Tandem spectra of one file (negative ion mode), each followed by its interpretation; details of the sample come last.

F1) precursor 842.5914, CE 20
255.234:28[C16H31O2-] 281.249:18[C18H33O2-] 283.264:30[C18H35O2-] 309.279:37[C20H37O2-] 311.296:11[C20H39O2-] 491.318:11 728.559:11 755.560:34 782.650:16 842.590:100[C46H85NO10P- (precursor)]
Call: Lipid: PS 20:1_20:1 (C46H86NO10P, [M-H]-). RT = 708 s

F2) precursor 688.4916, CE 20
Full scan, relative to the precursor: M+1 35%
61.986:9 89.958:10 223.892:8 233.046:21 253.217:86[C16H29O2-] 255.232:14[C16H31O2-] 360.882:8 450.262:8[C21H41NO7P-] 452.275:12[C21H43NO7P-] 688.491:100[C37H71NO8P- (precursor)]
Call: Ion formula C37H71NO8P-; adduct and structure open. Confidence 0.97. RT = 465 s

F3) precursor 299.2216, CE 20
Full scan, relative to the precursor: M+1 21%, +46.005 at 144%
44.997:10[CHO2-] 59.014:24[C2H3O2-] 69.033:6[C4H5O-] 97.030:5[C5H5O2-] 111.044:11[C6H7O2- loss of C11H24O2] 141.129:11[C9H17O- loss of C8H14O3] 153.088:11 235.204:9[C16H27O- loss of CH2O2 + H2O] 281.214:8[C17H29O3- loss of H2O] 299.222:100[C17H31O4- (precursor)]
Call: Tentative composition C17H31O4-. Confidence 0.67. RT = 57 s

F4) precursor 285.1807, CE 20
42.071:18 59.013:100[C2H3O2-] 75.011:6 83.050:22[C5H7O-] 120.954:14 155.051:6[C11H7O- loss of C3H18N2O3] 198.001:6 212.972:8 225.161:16[C12H21N2O2- loss of C2H4O2] 260.151:11
Call: Ion formula C14H25N2O4-; adduct and structure open. Confidence 0.99. RT = 174 s.
Candidates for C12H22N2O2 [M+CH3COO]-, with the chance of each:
- 1,8-diazacyclotetradecane-2,7-dione, O=C1CCCCC(=O)NCCCCCCN1 (0.22)
- not listed (0.78)

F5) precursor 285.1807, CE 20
58.908:4 59.014:100[C2H3O2-] 83.047:21 109.066:4 120.955:12 122.967:24 139.114:8[C9H15O- loss of C5H10N2O3] 167.143:7[C11H19O- loss of C3H6N2O3] 225.163:31[C12H21N2O2- loss of C2H4O2] 271.698:7
Call: Ion formula C14H25N2O4-; adduct and structure open. Confidence 0.99. RT = 423 s

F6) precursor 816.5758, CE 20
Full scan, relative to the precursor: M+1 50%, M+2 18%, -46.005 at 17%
283.258:5 311.294:8[C20H39O2-] 314.326:3 315.269:4[C22H35O-] 419.255:6 447.287:6 729.544:26 730.541:4 756.619:4 816.575:100[C44H83NO10P- (precursor)]
Call: Fragments are those of a phosphatidylserine. Mass fits PS 38:1, C44H84NO10P, as [M-H]-. Sum composition; the individual chains are not resolved. RT = 696 s

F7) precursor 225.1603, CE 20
40.021:31[C2H2N- loss of C10H19NO2] 41.999:18[CNO- loss of C11H21NO] 83.049:45[C5H7O- loss of C7H14N2O] 93.110:6 143.080:29 207.150:75[C12H19N2O- loss of H2O] 225.161:100[C12H21N2O2- (precursor)]
Call: Formula C12H22N2O2 ([M-H]-), rings plus double bonds: 3. No structure assigned. RT = 462 s

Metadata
Organism listed for the study: Mesocricetus auratus
Instrument: Agilent 6545 QTOF
Study design: Untargeted lipidomics of Syrian hamster brain across hibernation stages: torpor, arousal and euthermic control. The study uses iterative MS/MS to annotate brain lipids and re-identify a methylated lysophosphatidic acid that increases in torpor.
Sample metadata: chromatography: Reversed phase; Agilent InfinityLab Poroshell 120 EC-C18 (100 x 3mm,2.7um); material: Brain
Data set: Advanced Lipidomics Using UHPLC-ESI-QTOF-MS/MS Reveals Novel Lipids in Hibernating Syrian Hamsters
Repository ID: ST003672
